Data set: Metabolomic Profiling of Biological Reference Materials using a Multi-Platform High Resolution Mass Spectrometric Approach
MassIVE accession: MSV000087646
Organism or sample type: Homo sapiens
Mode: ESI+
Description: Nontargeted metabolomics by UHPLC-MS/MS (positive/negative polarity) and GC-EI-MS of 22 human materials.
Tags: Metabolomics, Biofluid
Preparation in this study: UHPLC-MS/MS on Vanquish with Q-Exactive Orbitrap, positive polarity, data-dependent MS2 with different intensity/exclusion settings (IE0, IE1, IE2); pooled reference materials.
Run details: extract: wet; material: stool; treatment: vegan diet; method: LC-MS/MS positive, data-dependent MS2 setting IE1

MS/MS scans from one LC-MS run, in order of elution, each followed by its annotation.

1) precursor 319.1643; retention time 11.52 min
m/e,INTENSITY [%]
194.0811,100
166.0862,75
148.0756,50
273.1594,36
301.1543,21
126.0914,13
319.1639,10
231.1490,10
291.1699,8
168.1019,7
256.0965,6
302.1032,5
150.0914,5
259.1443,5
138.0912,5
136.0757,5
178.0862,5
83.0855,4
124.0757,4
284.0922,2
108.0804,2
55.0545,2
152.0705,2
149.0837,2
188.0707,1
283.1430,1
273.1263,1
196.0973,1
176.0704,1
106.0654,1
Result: Composition C17H23N2O4+; not identified further. (p = 0.99).
Assigned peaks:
- 319.1639 = C17H23N2O4+ precursor
- 301.1543 = C17H21N2O3+ loss of H2O
- 291.1699 = C16H23N2O3+ loss of CO
- 273.1594 = C16H21N2O2+ loss of CH2O2
- 259.1443 = C15H19N2O2+ loss of C2H4O2
- 256.0965 = C15H14NO3+ loss of C2H9NO
- 231.1490 = C14H19N2O+ loss of C3H4O3
- 194.0811 = C10H12NO3+
- 178.0862 = C10H12NO2+
- 168.1019 = C9H14NO2+
- 166.0862 = C9H12NO2+
- 150.0914 = C9H12NO+
- 148.0756 = C9H10NO+
- 138.0912 = C8H12NO+
- 136.0757 = C8H10NO+
- 126.0914 = C7H12NO+
- 83.0855 = C6H11+

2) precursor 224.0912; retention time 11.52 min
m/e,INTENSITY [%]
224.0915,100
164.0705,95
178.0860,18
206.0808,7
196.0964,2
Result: Composition C11H14NO4+; not identified further. (p = 0.99).
Assigned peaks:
- 224.0915 = C11H14NO4+ precursor
- 206.0808 = C11H12NO3+ loss of H2O
- 178.0860 = C10H12NO2+ loss of CH2O2
- 164.0705 = C9H10NO2+ loss of C2H4O2

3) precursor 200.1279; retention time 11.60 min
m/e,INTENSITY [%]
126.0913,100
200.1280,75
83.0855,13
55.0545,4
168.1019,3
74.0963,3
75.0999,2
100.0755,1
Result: Composition C10H18NO3+; not identified further. (p = 1.00).
Assigned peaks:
- 200.1280 = C10H18NO3+ precursor
- 126.0913 = C7H12NO+ loss of C3H6O2
- 83.0855 = C6H11+

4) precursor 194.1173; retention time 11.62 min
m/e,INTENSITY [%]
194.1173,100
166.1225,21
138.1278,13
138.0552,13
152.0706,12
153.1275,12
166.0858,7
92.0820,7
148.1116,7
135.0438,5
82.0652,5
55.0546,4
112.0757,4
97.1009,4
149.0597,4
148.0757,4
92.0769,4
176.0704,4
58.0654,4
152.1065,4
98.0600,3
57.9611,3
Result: Composition C11H16NO2+; not identified further. (p = 0.95).
Assigned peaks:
- 194.1173 = C11H16NO2+ precursor
- 166.1225 = C10H16NO+ loss of CO
- 166.0858 = C9H12NO2+ loss of C2H4
- 152.1065 = C9H14NO+ loss of C2H2O
- 152.0706 = C8H10NO2+ loss of C3H6
- 149.0597 = C9H9O2+ loss of C2H7N
- 148.1116 = C10H14N+ loss of CH2O2
- 148.0757 = C9H10NO+ loss of C2H6O
- 138.1278 = C9H16N+ loss of C2O2
- 138.0552 = C7H8NO2+ loss of C4H8
- 135.0438 = C8H7O2+ loss of C3H9N
- 112.0757 = C6H10NO+ loss of C5H6O
- 98.0600 = C5H8NO+ loss of C6H8O
- 97.1009 = C7H13+ loss of C4H3NO2
- 82.0652 = C5H8N+
- 58.0654 = C3H8N+
- 55.0546 = C4H7+

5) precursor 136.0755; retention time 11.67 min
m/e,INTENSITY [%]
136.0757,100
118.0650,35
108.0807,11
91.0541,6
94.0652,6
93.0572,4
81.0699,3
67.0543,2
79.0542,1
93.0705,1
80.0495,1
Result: Composition C8H10NO+; not identified further. (p = 1.00).
Assigned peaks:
- 136.0757 = C8H10NO+ precursor
- 118.0650 = C8H8N+ loss of H2O
- 108.0807 = C7H10N+ loss of CO
- 94.0652 = C6H8N+ loss of C2H2O
- 93.0572 = C6H7N+•
- 91.0541 = C7H7+ loss of CH3NO
- 81.0699 = C6H9+ loss of C2HNO
- 67.0543 = C5H7+ loss of C3H3NO

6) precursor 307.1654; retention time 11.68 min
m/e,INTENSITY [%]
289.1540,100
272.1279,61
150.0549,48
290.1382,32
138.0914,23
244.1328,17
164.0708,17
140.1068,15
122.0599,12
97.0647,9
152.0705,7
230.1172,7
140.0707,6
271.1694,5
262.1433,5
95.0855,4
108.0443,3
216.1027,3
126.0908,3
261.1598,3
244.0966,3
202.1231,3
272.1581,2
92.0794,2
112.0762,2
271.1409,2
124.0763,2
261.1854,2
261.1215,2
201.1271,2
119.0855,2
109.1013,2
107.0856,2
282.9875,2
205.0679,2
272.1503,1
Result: Composition C16H23N2O4+; not identified further. (p = 0.98).
Assigned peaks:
- 290.1382 = C16H20NO4+ loss of NH3
- 289.1540 = C16H21N2O3+ loss of H2O
- 272.1279 = C16H18NO3+ loss of H2O + NH3
- 262.1433 = C15H20NO3+ loss of CH3NO
- 244.1328 = C15H18NO2+ loss of CH5NO2
- 230.1172 = C14H16NO2+ loss of C2H7NO2
- 164.0708 = C9H10NO2+
- 152.0705 = C8H10NO2+
- 150.0549 = C8H8NO2+
- 140.1068 = C8H14NO+
- 140.0707 = C7H10NO2+
- 138.0914 = C8H12NO+
- 122.0599 = C7H8NO+
- 97.0647 = C6H9O+

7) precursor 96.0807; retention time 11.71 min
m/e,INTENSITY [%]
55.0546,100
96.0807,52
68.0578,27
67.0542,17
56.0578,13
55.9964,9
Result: Composition C6H10N+; not identified further. (p = 1.00).
Assigned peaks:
- 96.0807 = C6H10N+ precursor
- 67.0542 = C5H7+ loss of CH3N
- 55.0546 = C4H7+ loss of C2H3N

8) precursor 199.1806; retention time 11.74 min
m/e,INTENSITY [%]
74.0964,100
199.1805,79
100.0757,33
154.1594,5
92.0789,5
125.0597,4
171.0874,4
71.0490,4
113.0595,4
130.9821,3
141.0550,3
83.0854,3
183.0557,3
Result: Composition C11H23N2O+; not identified further. Possibly formed in the source. (p = 1.00).
Assigned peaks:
- 199.1805 = C11H23N2O+ precursor
- 154.1594 = C10H20N+ loss of CH3NO
- 100.0757 = C5H10NO+ loss of C6H13N
- 74.0964 = C4H12N+
